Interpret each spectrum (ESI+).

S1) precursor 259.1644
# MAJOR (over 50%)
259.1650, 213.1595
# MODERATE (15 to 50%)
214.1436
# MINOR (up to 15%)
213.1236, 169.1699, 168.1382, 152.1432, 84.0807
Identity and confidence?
Ion C12H23N2O4+, likely [M+H]+ of C12H22N2O4; structure open. Class: Carboxylic acids and derivatives. Confidence 0.84. Observed at 42 s.
Chance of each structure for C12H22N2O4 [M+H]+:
- NC(CCCCNC1(C(=O)O)CCCC1)C(=O)O (in silico) (0.11)
- none of these (0.89)
Peaks:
- 84.0807 = C5H10N+
- 152.1432 = C10H18N+
- 168.1382 = C10H18NO+ loss of C2H5NO3
- 169.1699 = C10H21N2+ loss of C2H2O4
- 213.1236 = C10H17N2O3+ loss of C2H6O
- 213.1595 = C11H21N2O2+ loss of CH2O2
- 214.1436 = C11H20NO3+ loss of CH3NO
- 259.1650 = C12H23N2O4+ (precursor)

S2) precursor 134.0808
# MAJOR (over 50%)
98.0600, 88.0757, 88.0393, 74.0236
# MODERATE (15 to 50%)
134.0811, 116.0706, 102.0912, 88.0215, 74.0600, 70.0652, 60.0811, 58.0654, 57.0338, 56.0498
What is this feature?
Ion C5H12NO3+, likely [M+H]+ of C5H11NO3; structure open. Confidence 0.92. Observed at 41 s.
Peaks:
- 56.0498 = C3H6N+ loss of C2H6O3
- 57.0338 = C3H5O+ loss of C2H7NO2
- 58.0654 = C3H8N+ loss of C2H4O3
- 60.0811 = C3H10N+ loss of C2H2O3
- 70.0652 = C4H8N+ loss of CH2O2 + H2O
- 74.0236 = C2H4NO2+ loss of C3H8O
- 74.0600 = C3H8NO+ loss of C2H4O2
- 88.0393 = C3H6NO2+ loss of C2H6O
- 88.0757 = C4H10NO+ loss of CH2O2
- 98.0600 = C5H8NO+ loss of 2 H2O
- 116.0706 = C5H10NO2+ loss of H2O
- 134.0811 = C5H12NO3+ (precursor)

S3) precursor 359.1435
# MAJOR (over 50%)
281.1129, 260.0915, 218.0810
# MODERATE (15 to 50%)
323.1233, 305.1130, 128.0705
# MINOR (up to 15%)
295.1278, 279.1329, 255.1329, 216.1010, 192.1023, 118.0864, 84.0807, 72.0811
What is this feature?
Ion C15H23N2O8+, likely [M+H]+ of C15H22N2O8; structure open. Confidence 0.95. Observed at 44 s.
Peaks:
- 72.0811 = C4H10N+
- 84.0807 = C5H10N+
- 118.0864 = C5H12NO2+
- 128.0705 = C6H10NO2+
- 192.1023 = C11H14NO2+
- 216.1010 = C13H14NO2+
- 218.0810 = C12H12NO3+
- 255.1329 = C12H19N2O4+
- 260.0915 = C14H14NO4+ loss of CH9NO4
- 279.1329 = C14H19N2O4+ loss of CH4O4
- 281.1129 = C13H17N2O5+ loss of C2H6O3
- 295.1278 = C14H19N2O5+ loss of CH2O2 + H2O
- 305.1130 = C15H17N2O5+ loss of 3 H2O
- 323.1233 = C15H19N2O6+ loss of 2 H2O

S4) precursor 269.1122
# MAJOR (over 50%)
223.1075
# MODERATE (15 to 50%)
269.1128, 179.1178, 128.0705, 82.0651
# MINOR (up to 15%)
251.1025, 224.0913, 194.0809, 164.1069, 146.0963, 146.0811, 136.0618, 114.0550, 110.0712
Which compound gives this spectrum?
Ion formula probably C12H17N2O5+. Confidence 0.72. Observed at 43 s.
Peaks:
- 82.0651 = C5H8N+
- 114.0550 = C5H8NO2+
- 128.0705 = C6H10NO2+
- 146.0811 = C6H12NO3+
- 146.0963 = C10H12N+
- 164.1069 = C10H14NO+
- 179.1178 = C10H15N2O+ loss of C2H2O4
- 194.0809 = C10H12NO3+ loss of C2H5NO2
- 223.1075 = C11H15N2O3+ loss of CH2O2
- 224.0913 = C11H14NO4+ loss of CH3NO
- 251.1025 = C12H15N2O4+ loss of H2O
- 269.1128 = C12H17N2O5+ (precursor)

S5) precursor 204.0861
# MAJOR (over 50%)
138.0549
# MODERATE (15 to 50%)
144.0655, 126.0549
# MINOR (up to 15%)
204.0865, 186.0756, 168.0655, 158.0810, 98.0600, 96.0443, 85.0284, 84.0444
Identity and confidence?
[M+H-H2O]+ of N-acetylglucosamine (C8H15NO6); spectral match. CC(=O)NC1C(O)OC(CO)C(O)C1O Could also be N-Acetyl-D-Mannosamine (CC(=O)NC(C=O)C(O)C(O)C(O)CO). Compound class: Organooxygen compounds. Observed at 41 s.
Peaks:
- 84.0444 = C4H6NO+
- 96.0443 = C5H6NO+
- 98.0600 = C5H8NO+
- 126.0549 = C6H8NO2+ loss of C2H6O3
- 138.0549 = C7H8NO2+ loss of CH6O3
- 144.0655 = C6H10NO3+ loss of C2H4O2
- 168.0655 = C8H10NO3+ loss of 2 H2O
- 186.0756 = C8H12NO4+ loss of H2O
- 204.0865 = C8H14NO5+ (precursor)

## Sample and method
Organism: Hyaena hyaena
Instrument: Q Exactive
Extract: 50% methanol
Material: feces
Method: LC-MS/MS, Q Exactive, DDA
Data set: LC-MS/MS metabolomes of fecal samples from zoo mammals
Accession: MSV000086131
